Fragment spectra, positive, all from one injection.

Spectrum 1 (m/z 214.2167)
1) 79.0548 1 [C6H7+]
2) 81.0706 16 [C6H9+]
3) 83.0862 8 [C6H11+]
4) 84.0812 1
5) 85.0654 1
6) 93.0706 1
7) 95.0497 1
8) 95.0861 21 [C7H11+]
9) 97.1017 6 [C7H13+]
10) 100.1125 1
11) 109.1016 9 [C8H13+]
12) 123.1172 4
13) 133.1018 1
14) 137.1328 1
15) 141.0007 1
16) 158.0276 1
17) 184.2059 1 [C12H26N+ (CH2O lost)]
18) 196.2063 5 [C13H26N+ (H2O lost)]
19) 197.1900 1
20) 214.2167 100 [precursor]
Annotation: Likely formula C13H27NO ([M+H]+, ion C13H28NO+). (p = 0.98). tR 8.8 min.
Candidates for C13H27NO [M+H]+, with the chance of each: 2-aminotridec-4-en-1-ol, CCCCCCCCC=CCC(N)CO (23%); 13-aminotridecan-2-one, CC(=O)CCCCCCCCCCCN (13%); 11-(oxiran-2-yl)undecan-1-amine, NCCCCCCCCCCCC1CO1 (8%); something else (56%)

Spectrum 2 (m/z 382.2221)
1) 81.0706 27 [C6H9+]
2) 95.0862 21 [C7H11+]
3) 107.0858 26 [C8H11+]
4) 109.1016 19 [C8H13+]
5) 119.0857 18 [C9H11+]
6) 121.1017 17 [C9H13+]
7) 133.1013 17
8) 145.1013 19
9) 157.1017 17 [C12H13+]
10) 159.1169 21 [C12H15+]
11) 161.0963 16 [C11H13O+]
12) 171.1174 18 [C13H15+]
13) 173.0963 16 [C12H13O+]
14) 173.1324 17 [C13H17+]
15) 241.1596 20 [C17H21O+]
16) 245.1173 24
17) 245.1538 21 [C16H21O2+]
18) 259.1693 18
19) 269.1540 27 [C18H21O2+]
20) 273.1486 21
21) 273.1848 20
22) 283.1699 27 [C19H23O2+ (CH9NO4 lost)]
23) 287.1646 38 [C18H23O3+ (C2H9NO3 lost)]
24) 301.1432 16
25) 301.1801 56
26) 305.1389 19 [C17H21O5+ (C3H11NO lost)]
27) 305.1746 23
28) 315.1596 25 [C19H23O4+ (CH9NO2 lost)]
29) 319.1537 19
30) 319.1907 62
31) 329.1744 40
32) 333.1700 39
33) 347.1473 26
34) 347.1859 100 [C20H27O5+ (H2O + NH3 lost)]
35) 365.1582 29
36) 365.1964 65 [C20H29O6+ (NH3 lost)]
Annotation: Likely formula C20H28O6 ([M+NH4]+, ion C20H32NO6+). (p = 0.98). tR 8.7 min.

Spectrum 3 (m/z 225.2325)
1) 81.0703 3 [C6H9+]
2) 84.0814 15 [C5H10N+]
3) 86.0971 7 [C5H12N+]
4) 95.0859 2
5) 99.0444 2
6) 105.0700 3
7) 107.0858 2
8) 109.0653 2
9) 109.1017 3
10) 119.0859 4 [C9H11+]
11) 121.1013 3 [C9H13+]
12) 123.0809 3
13) 123.1172 2
14) 133.1016 4
15) 137.0598 2
16) 137.0964 2
17) 138.1279 14 [C9H16N+ (C5H13N lost)]
18) 140.1434 29 [C9H18N+ (C5H11N lost)]
19) 147.1169 3
20) 151.1121 4
21) 154.1591 74 [C10H20N+ (C4H9N lost)]
22) 155.1544 2
23) 157.1701 9 [C9H21N2+ (C5H8 lost)]
24) 161.0959 2
25) 161.1327 2
26) 165.0547 2
27) 165.0909 4
28) 165.1281 5
29) 169.1010 2
30) 187.1118 3
31) 193.0859 3
32) 193.1224 3
33) 207.1006 2
34) 207.1368 4
35) 208.2059 14 [C14H26N+ (NH3 lost)]
36) 225.2326 100 [precursor]
Annotation: Likely formula C14H28N2 ([M+H]+, ion C14H29N2+). (p = 0.92). tR 8.8 min.

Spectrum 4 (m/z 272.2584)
1) 81.0704 4 [C6H9+]
2) 86.0608 6 [C4H8NO+]
3) 93.0704 4 [C7H9+]
4) 95.0860 4
5) 100.0763 16 [C5H10NO+]
6) 107.0860 3
7) 109.1015 2
8) 111.0810 2
9) 118.0868 2
10) 135.1172 3
11) 139.0754 6
12) 195.1017 3
13) 195.1383 12
14) 205.1227 3
15) 213.1851 40 [C13H25O2+ (C3H9N lost)]
16) 223.0965 2
17) 223.1327 2
18) 236.1102 4
19) 237.1847 4
20) 241.1447 2
21) 254.2479 100 [C16H32NO+ (H2O lost)]
22) 272.2589 43 [precursor]
Annotation: Ion formula C16H34NO2+; adduct and structure open. (p = 1.00). tR 9.0 min.

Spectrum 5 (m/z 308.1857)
1) 81.0705 8 [C6H9+]
2) 83.0498 7 [C5H7O+]
3) 93.0705 9 [C7H9+]
4) 95.0861 8 [C7H11+]
5) 99.0809 17 [C6H11O+]
6) 105.0703 9 [C8H9+]
7) 107.0859 7 [C8H11+]
8) 119.0859 10 [C9H11+]
9) 131.0856 8 [C10H11+]
10) 133.1016 7
11) 135.0805 7 [C9H11O+]
12) 145.1012 10
13) 149.0963 7 [C10H13O+]
14) 151.0759 11 [C9H11O2+]
15) 159.1174 8 [C12H15+]
16) 161.0597 23 [C10H9O2+]
17) 161.1332 7 [C12H17+]
18) 165.0916 8 [C10H13O2+]
19) 169.0868 7 [C9H13O3+]
20) 171.1173 7 [C13H15+]
21) 173.0964 7 [C12H13O+]
22) 185.1328 8 [C14H17+]
23) 191.1069 7 [C12H15O2+]
24) 193.0860 66 [C11H13O3+]
25) 201.1276 8 [C14H17O+]
26) 203.0705 7
27) 213.1277 12 [C15H17O+ (C2H9NO3 lost)]
28) 227.1436 8 [C16H19O+ (CH7NO3 lost)]
29) 231.1376 23
30) 245.1537 33 [C16H21O2+ (CH5NO2 lost)]
31) 273.1491 32 [C17H21O3+ (H2O + NH3 lost)]
32) 273.1848 17
33) 290.1830 10
34) 291.1600 100 [C17H23O4+ (NH3 lost)]
35) 291.1947 17
36) 308.1889 20 [precursor]
Annotation: Likely formula C17H22O4 ([M+NH4]+, ion C17H26NO4+). (p = 0.94). tR 8.9 min.

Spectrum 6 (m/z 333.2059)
1) 81.0705 21 [C6H9+]
2) 93.0704 25 [C7H9+]
3) 95.0861 33 [C7H11+]
4) 105.0704 22 [C8H9+]
5) 107.0860 34 [C8H11+]
6) 119.0859 35 [C9H11+]
7) 123.0808 21 [C8H11O+]
8) 131.0858 21 [C10H11+]
9) 133.1013 26
10) 135.0809 30 [C9H11O+]
11) 145.1017 25
12) 149.0959 23 [C10H13O+]
13) 157.1009 27 [C12H13+]
14) 159.1169 26 [C12H15+]
15) 161.0961 24 [C11H13O+]
16) 171.1167 28 [C13H15+]
17) 173.1326 24 [C13H17+]
18) 185.1323 27 [C14H17+]
19) 199.1115 25
20) 213.1278 31 [C15H17O+]
21) 217.1221 21
22) 227.1433 25 [C16H19O+]
23) 241.1235 25
24) 255.1385 34 [C17H19O2+ (C3H10O2 lost)]
25) 269.1543 29 [C18H21O2+ (C2H8O2 lost)]
26) 269.1883 23
27) 273.1491 30 [C17H21O3+ (C3H8O lost)]
28) 273.1808 26
29) 287.1646 41 [C18H23O3+ (C2H6O lost)]
30) 287.2008 31 [C19H27O2+ (CH2O2 lost)]
31) 297.1855 38 [C20H25O2+ (2 H2O lost)]
32) 298.1882 24
33) 301.1443 30
34) 315.1591 52
35) 315.1964 56 [C20H27O3+ (H2O lost)]
36) 333.2064 100 [precursor]
Annotation: Ion formula C20H29O4+; adduct and structure open. (p = 1.00). tR 9.1 min.

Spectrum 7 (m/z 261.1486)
1) 81.0704 4 [C6H9+]
2) 95.0495 4 [C6H7O+]
3) 105.0701 4 [C8H9+]
4) 107.0861 5 [C8H11+]
5) 119.0859 6 [C9H11+]
6) 131.0859 7 [C10H11+]
7) 135.0807 5 [C9H11O+]
8) 141.0368 4
9) 145.1013 8
10) 147.0802 4 [C10H11O+]
11) 149.0963 10 [C10H13O+]
12) 157.1015 6 [C12H13+]
13) 159.0805 9 [C11H11O+]
14) 159.1170 12 [C12H15+]
15) 161.0960 9 [C11H13O+]
16) 169.1012 4 [C13H13+ (C3H8O3 lost)]
17) 173.0634 7
18) 173.0961 7 [C12H13O+ (C4H8O2 lost)]
19) 173.1327 12 [C13H17+ (C3H4O3 lost)]
20) 177.0912 13 [C11H13O2+ (C5H8O lost)]
21) 183.1169 7 [C14H15+ (C2H6O3 lost)]
22) 185.0962 4 [C13H13O+ (C3H8O2 lost)]
23) 187.0781 7
24) 187.1119 45 [C13H15O+ (C3H6O2 lost)]
25) 187.1476 5
26) 197.1326 5 [C15H17+ (CH2O2 + H2O lost)]
27) 201.0916 7 [C13H13O2+ (C3H8O lost)]
28) 201.1276 25 [C14H17O+ (C2H4O2 lost)]
29) 215.1072 4 [C14H15O2+ (C2H6O lost)]
30) 215.1432 11 [C15H19O+ (CH2O2 lost)]
31) 219.1380 5 [C14H19O2+ (C2H2O lost)]
32) 229.0865 5
33) 229.1218 7
34) 243.1008 4
35) 243.1381 13 [C16H19O2+ (H2O lost)]
36) 261.1486 100 [precursor]
Annotation: Ion formula C16H21O3+; adduct and structure open. (p = 1.00). tR 8.8 min.

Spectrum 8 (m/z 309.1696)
1) 81.0705 6 [C6H9+]
2) 95.0861 8 [C7H11+]
3) 107.0862 7 [C8H11+]
4) 109.1017 6 [C8H13+]
5) 119.0858 8 [C9H11+]
6) 121.1016 6 [C9H13+]
7) 133.1013 9
8) 135.1168 5 [C10H15+]
9) 145.1011 5
10) 147.0813 5 [C10H11O+]
11) 147.1169 6 [C11H15+]
12) 149.0963 5 [C10H13O+]
13) 157.1017 5 [C12H13+]
14) 159.1169 6 [C12H15+]
15) 161.0962 7 [C11H13O+]
16) 171.1170 6 [C13H15+]
17) 173.1323 5 [C13H17+]
18) 175.0756 5 [C11H11O2+]
19) 175.1122 6 [C12H15O+]
20) 185.1324 5 [C14H17+]
21) 189.0910 6 [C12H13O2+]
22) 189.1278 6 [C13H17O+]
23) 203.1063 5
24) 207.1017 7 [C12H15O3+]
25) 217.1225 7 [C14H17O2+ (C3H8O3 lost)]
26) 225.0917 7 [C15H13O2+ (C2H12O3 lost)]
27) 231.1374 11
28) 235.0948 5
29) 245.1540 13 [C16H21O2+ (CH2O2 + H2O lost)]
30) 249.1113 15
31) 263.1653 6 [C16H23O3+ (CH2O2 lost)]
32) 273.1513 5
33) 273.1832 5
34) 291.1595 83 [C17H23O4+ (H2O lost)]
35) 291.1941 7
36) 309.1707 100 [precursor]
Annotation: Likely formula C17H24O5 ([M+H]+, ion C17H25O5+). (p = 0.93). tR 9.1 min.

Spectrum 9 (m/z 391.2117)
1) 81.0706 5 [C6H9+]
2) 93.0703 6 [C7H9+]
3) 95.0861 5 [C7H11+]
4) 105.0705 5 [C8H9+]
5) 107.0862 5 [C8H11+]
6) 109.0654 5 [C7H9O+]
7) 109.1018 4
8) 119.0860 6 [C9H11+]
9) 121.1013 6 [C9H13+]
10) 123.0808 4 [C8H11O+]
11) 131.0861 4 [C10H11+]
12) 133.1015 5
13) 137.0962 4
14) 143.0861 4
15) 145.1017 4
16) 147.0806 4
17) 149.0235 100 [C8H5O3+]
18) 157.1015 5 [C12H13+]
19) 159.0809 4
20) 159.1175 4 [C12H15+]
21) 161.0969 5 [C11H13O+]
22) 167.0338 6 [C8H7O4+]
23) 171.1173 5 [C13H15+]
24) 173.0966 4
25) 197.1334 4 [C15H17+]
26) 199.1119 4
27) 203.1071 5 [C13H15O2+]
28) 213.1279 3
29) 225.1276 4
30) 229.1234 5 [C15H17O2+]
31) 253.1222 4
32) 281.1545 4
33) 313.1803 5 [C20H25O3+ (C2H6O3 lost)]
34) 355.1519 4
35) 355.1905 6
36) 373.2012 8
Annotation: Ion formula C22H31O6+; adduct and structure open. (p = 1.00). tR 9.0 min.

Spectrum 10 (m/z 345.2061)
1) 81.0707 15 [C6H9+]
2) 93.0704 17 [C7H9+]
3) 95.0858 15 [C7H11+]
4) 105.0703 19 [C8H9+]
5) 107.0859 19 [C8H11+]
6) 109.0652 13 [C7H9O+]
7) 119.0859 20 [C9H11+]
8) 121.1014 13 [C9H13+]
9) 123.0807 12 [C8H11O+]
10) 131.0861 13 [C10H11+]
11) 133.1015 15
12) 137.0959 15 [C9H13O+]
13) 145.1013 17
14) 157.1013 14 [C12H13+]
15) 159.1163 14
16) 161.0963 15 [C11H13O+]
17) 165.0911 63 [C10H13O2+]
18) 171.1175 19 [C13H15+]
19) 175.1120 12 [C12H15O+]
20) 185.0967 14 [C13H13O+]
21) 187.1124 14 [C13H15O+]
22) 197.1327 15 [C15H17+]
23) 211.1123 14 [C15H15O+]
24) 215.1067 14 [C14H15O2+]
25) 225.1277 19 [C16H17O+]
26) 229.1228 12 [C15H17O2+]
27) 239.1429 18
28) 267.1385 16 [C18H19O2+ (C3H10O2 lost)]
29) 285.1485 21
30) 299.1642 23
31) 309.1477 12
32) 309.1849 13
33) 313.1429 13
34) 327.1583 29
35) 327.1960 28 [C21H27O3+ (H2O lost)]
36) 345.2086 100 [precursor]
Annotation: Ion formula C21H29O4+; adduct and structure open. (p = 1.00). tR 8.9 min.

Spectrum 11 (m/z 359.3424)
1) 79.0550 27 [C6H7+]
2) 81.0706 100 [C6H9+]
3) 89.1081 25 [C4H13N2+]
4) 91.0547 22 [C7H7+]
5) 93.0705 66 [C7H9+]
6) 95.0861 60 [C7H11+]
7) 105.0704 58 [C8H9+]
8) 107.0861 63 [C8H11+]
9) 109.0650 16
10) 109.1017 67 [C8H13+]
11) 119.0859 69 [C9H11+]
12) 121.1015 45 [C9H13+]
13) 123.1172 26 [C9H15+]
14) 131.0861 28 [C10H11+]
15) 133.1014 45
16) 135.1171 27 [C10H15+]
17) 145.1014 43
18) 147.1170 31 [C11H15+]
19) 149.1328 13 [C11H17+]
20) 151.0756 13
21) 157.1016 15 [C12H13+]
22) 159.1169 38 [C12H15+]
23) 161.1326 22 [C12H17+]
24) 171.1171 14 [C13H15+]
25) 173.1330 19 [C13H17+]
26) 244.1418 13
27) 253.1599 17
28) 281.1531 20
29) 295.1698 15
30) 299.1643 24
31) 304.1635 26
32) 313.1791 23
33) 327.1587 13
34) 341.1749 29
35) 342.3152 23
36) 359.3417 74 [precursor]
Annotation: Likely formula C24H42N2 ([M+H]+, ion C24H43N2+). (p = 0.78). tR 8.8 min.

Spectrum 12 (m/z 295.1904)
1) 81.0706 13 [C6H9+]
2) 93.0705 5 [C7H9+]
3) 95.0860 6 [C7H11+]
4) 105.0704 4
5) 107.0860 6 [C8H11+]
6) 109.0651 5 [C7H9O+]
7) 109.1017 4
8) 111.0445 15 [C6H7O2+]
9) 119.0860 4 [C9H11+]
10) 121.1016 6 [C9H13+]
11) 123.0807 4
12) 125.0602 4
13) 131.0857 4
14) 133.1013 6
15) 135.0809 4
16) 135.1169 7 [C10H15+]
17) 137.0599 100 [C8H9O2+]
18) 147.1169 9 [C11H15+]
19) 149.0965 5 [C10H13O+]
20) 151.0754 4 [C9H11O2+]
21) 157.1018 3
22) 161.0962 8 [C11H13O+]
23) 161.1326 5 [C12H17+]
24) 163.1118 5 [C11H15O+]
25) 165.0909 4
26) 175.1118 7 [C12H15O+]
27) 179.1064 4
28) 189.1280 4
29) 193.1227 3
30) 203.1799 10 [C15H23+ (C2H4O4 lost)]
31) 213.1634 4
32) 217.1223 3
33) 231.1746 15 [C16H23O+ (CH2O2 + H2O lost)]
34) 249.1852 13 [C16H25O2+ (CH2O2 lost)]
35) 277.1801 35 [C17H25O3+ (H2O lost)]
36) 295.1908 19 [precursor]
Annotation: Likely formula C17H26O4 ([M+H]+, ion C17H27O4+). (p = 0.85). tR 8.9 min.

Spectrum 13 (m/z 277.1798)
1) 81.0705 11 [C6H9+]
2) 93.0704 17 [C7H9+]
3) 95.0860 11 [C7H11+]
4) 107.0858 12 [C8H11+]
5) 119.0859 13 [C9H11+]
6) 121.1017 10 [C9H13+]
7) 133.1015 14
8) 145.1015 11
9) 147.0809 10 [C10H11O+]
10) 149.0962 12 [C10H13O+]
11) 151.0756 13 [C9H11O2+]
12) 157.1014 17 [C12H13+]
13) 159.1172 14 [C12H15+]
14) 161.0962 11 [C11H13O+]
15) 165.0913 26 [C10H13O2+]
16) 171.1171 23 [C13H15+]
17) 171.1380 29 [C10H19O2+]
18) 175.0756 13 [C11H11O2+]
19) 175.1120 16 [C12H15O+]
20) 179.1063 11
21) 185.1326 13 [C14H17+ (C3H8O3 lost)]
22) 189.0912 33 [C12H13O2+ (C5H12O lost)]
23) 189.1272 20 [C13H17O+ (C4H8O2 lost)]
24) 199.1114 13
25) 203.1069 31 [C13H15O2+ (C4H10O lost)]
26) 203.1435 10 [C14H19O+ (C3H6O2 lost)]
27) 213.1276 21 [C15H17O+ (C2H8O2 lost)]
28) 215.1069 21 [C14H15O2+ (C3H10O lost)]
29) 217.1224 40 [C14H17O2+ (C3H8O lost)]
30) 226.0991 11
31) 231.1381 100 [C15H19O2+ (C2H6O lost)]
32) 235.1692 56 [C15H23O2+ (C2H2O lost)]
33) 241.1225 34
34) 259.1334 71
35) 259.1693 22
36) 277.1803 81 [precursor]
Annotation: Ion formula C17H25O3+; adduct and structure open. (p = 1.00). tR 9.1 min.

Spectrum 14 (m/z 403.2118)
1) 81.0705 17 [C6H9+]
2) 93.0707 25 [C7H9+]
3) 95.0497 18 [C6H7O+]
4) 97.0654 17 [C6H9O+]
5) 105.0705 19 [C8H9+]
6) 107.0857 26 [C8H11+]
7) 109.0654 23 [C7H9O+]
8) 109.1017 15 [C8H13+]
9) 119.0860 19 [C9H11+]
10) 121.1015 21 [C9H13+]
11) 123.0809 20 [C8H11O+]
12) 133.1015 22
13) 135.0808 23 [C9H11O+]
14) 145.1014 29
15) 157.1019 21 [C12H13+]
16) 159.1174 20 [C12H15+]
17) 161.0965 18 [C11H13O+]
18) 171.1171 20 [C13H15+]
19) 173.0966 22 [C12H13O+]
20) 175.1121 15 [C12H15O+]
21) 183.1176 17 [C14H15+]
22) 185.0962 16 [C13H13O+]
23) 187.1118 20 [C13H15O+]
24) 201.0915 16 [C13H13O2+]
25) 205.1229 19 [C13H17O2+]
26) 211.1482 16 [C16H19+]
27) 225.1277 15 [C16H17O+]
28) 255.1386 16 [C17H19O2+]
29) 283.1696 18 [C19H23O2+]
30) 311.1639 20
31) 325.1796 17
32) 339.1954 25
33) 357.2072 24 [C22H29O4+ (CH2O2 lost)]
34) 367.1905 19
35) 385.2019 57 [C23H29O5+ (H2O lost)]
36) 403.2120 100 [precursor]
Annotation: Ion formula C23H31O6+; adduct and structure open. (p = 1.00). tR 8.8 min.

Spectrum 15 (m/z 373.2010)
1) 81.0706 24 [C6H9+]
2) 93.0703 20 [C7H9+]
3) 95.0860 18 [C7H11+]
4) 105.0703 20 [C8H9+]
5) 107.0861 23 [C8H11+]
6) 109.0653 18 [C7H9O+]
7) 109.1018 19 [C8H13+]
8) 117.0703 14 [C9H9+]
9) 119.0859 21 [C9H11+]
10) 121.1016 20 [C9H13+]
11) 123.0809 17 [C8H11O+]
12) 131.0859 18 [C10H11+]
13) 133.1012 19
14) 135.0806 21 [C9H11O+]
15) 143.0855 16 [C11H11+]
16) 145.1011 19
17) 149.0964 14 [C10H13O+]
18) 159.0805 20 [C11H11O+]
19) 159.1172 17 [C12H15+]
20) 161.0961 19 [C11H13O+]
21) 163.0756 19 [C10H11O2+]
22) 169.1015 14 [C13H13+]
23) 171.1169 17 [C13H15+]
24) 173.0966 17 [C12H13O+]
25) 183.1171 16 [C14H15+]
26) 197.1329 15 [C15H17+]
27) 199.1118 15 [C14H15O+]
28) 211.1120 14 [C15H15O+]
29) 225.1273 15
30) 309.1850 22
31) 313.1786 16
32) 327.1964 24 [C21H27O3+ (CH2O2 lost)]
33) 337.1794 19
34) 355.1517 15
35) 355.1913 31 [C22H27O4+ (H2O lost)]
36) 373.2007 100 [precursor]
Annotation: Ion formula C22H29O5+; adduct and structure open. (p = 1.00). tR 9.1 min.

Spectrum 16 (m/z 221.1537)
1) 91.0547 3
2) 93.0705 2
3) 105.0704 8 [C8H9+]
4) 107.0862 3
5) 119.0859 9 [C9H11+]
6) 121.1015 59 [C9H13+]
7) 123.0807 36 [C8H11O+ (C6H10O lost)]
8) 131.0857 4 [C10H11+ (C4H10O2 lost)]
9) 133.1015 4
10) 135.0807 3
11) 145.1013 6
12) 147.0810 3
13) 147.1169 100 [C11H15+ (C3H6O2 lost)]
14) 161.0962 7 [C11H13O+ (C3H8O lost)]
15) 161.1326 4 [C12H17+ (C2H4O2 lost)]
16) 163.1118 62 [C11H15O+ (C3H6O lost)]
17) 165.0911 43 [C10H13O2+ (C4H8 lost)]
18) 171.1168 4 [C13H15+ (CH6O2 lost)]
19) 174.1038 4
20) 175.1113 3
21) 189.1275 72 [C13H17O+ (CH4O lost)]
22) 203.1060 3
23) 203.1426 2
24) 221.1537 72 [precursor]
Annotation: Ion formula C14H21O2+; adduct and structure open. (p = 1.00). tR 8.9 min.

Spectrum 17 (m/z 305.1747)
1) 81.0705 20 [C6H9+]
2) 93.0706 17 [C7H9+]
3) 95.0861 21 [C7H11+]
4) 105.0707 18 [C8H9+]
5) 107.0859 23 [C8H11+]
6) 109.0653 20 [C7H9O+]
7) 109.1015 18 [C8H13+]
8) 119.0858 22 [C9H11+]
9) 121.1015 20 [C9H13+]
10) 131.0856 16 [C10H11+]
11) 133.1014 20
12) 145.1011 20
13) 149.0968 26 [C10H13O+]
14) 151.0757 18 [C9H11O2+]
15) 157.1016 21 [C12H13+]
16) 159.1169 27 [C12H15+]
17) 161.0969 18 [C11H13O+]
18) 171.1170 25 [C13H15+]
19) 173.1324 17 [C13H17+]
20) 185.0962 19 [C13H13O+]
21) 185.1329 23 [C14H17+]
22) 187.1120 21 [C13H15O+]
23) 199.1490 20 [C15H19+]
24) 203.1062 17
25) 213.1641 19 [C16H21+ (C2H4O4 lost)]
26) 217.1223 18 [C14H17O2+ (C4H8O2 lost)]
27) 227.1432 21 [C16H19O+ (C2H6O3 lost)]
28) 231.1015 16
29) 231.1386 18 [C15H19O2+ (C3H6O2 lost)]
30) 241.1589 24 [C17H21O+ (CH2O2 + H2O lost)]
31) 245.1169 22
32) 245.1540 37 [C16H21O2+ (C2H4O2 lost)]
33) 259.1694 48 [C17H23O2+ (CH2O2 lost)]
34) 269.1540 21 [C18H21O2+ (2 H2O lost)]
35) 287.1645 52 [C18H23O3+ (H2O lost)]
36) 305.1748 100 [precursor]
Annotation: Ion formula C18H25O4+; adduct and structure open. (p = 1.00). tR 9.0 min.

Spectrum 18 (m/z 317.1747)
1) 93.0705 16 [C7H9+]
2) 97.0653 23 [C6H9O+]
3) 105.0704 16 [C8H9+]
4) 107.0858 20 [C8H11+]
5) 109.0650 15 [C7H9O+]
6) 119.0860 19 [C9H11+]
7) 131.0856 17 [C10H11+]
8) 133.1014 23
9) 135.0804 16 [C9H11O+]
10) 143.0857 19 [C11H11+]
11) 145.1014 23
12) 157.1011 29 [C12H13+]
13) 159.1174 15 [C12H15+]
14) 161.0964 18 [C11H13O+]
15) 169.1014 20 [C13H13+]
16) 171.1169 19 [C13H15+]
17) 173.0963 16 [C12H13O+]
18) 183.1168 23 [C14H15+]
19) 187.1114 15
20) 197.1328 22 [C15H17+]
21) 201.1266 15
22) 211.1125 17 [C15H15O+]
23) 211.1477 20
24) 215.1433 16 [C15H19O+]
25) 225.1631 17
26) 229.1221 22
27) 239.1426 19
28) 243.1374 15
29) 253.1591 16 [C18H21O+ (CH2O2 + H2O lost)]
30) 257.1180 18 [C16H17O3+ (C3H8O lost)]
31) 257.1534 34
32) 271.1700 43 [C18H23O2+ (CH2O2 lost)]
33) 299.1292 18
34) 299.1649 47 [C19H23O3+ (H2O lost)]
35) 299.2012 22
36) 317.1753 100 [precursor]
Annotation: Ion formula C19H25O4+; adduct and structure open. (p = 1.00). tR 8.7 min.

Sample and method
Instrument: Q Exactive
Preparation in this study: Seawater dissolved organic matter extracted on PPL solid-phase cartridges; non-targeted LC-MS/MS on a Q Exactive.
Sample: run type: pooled QC
Project: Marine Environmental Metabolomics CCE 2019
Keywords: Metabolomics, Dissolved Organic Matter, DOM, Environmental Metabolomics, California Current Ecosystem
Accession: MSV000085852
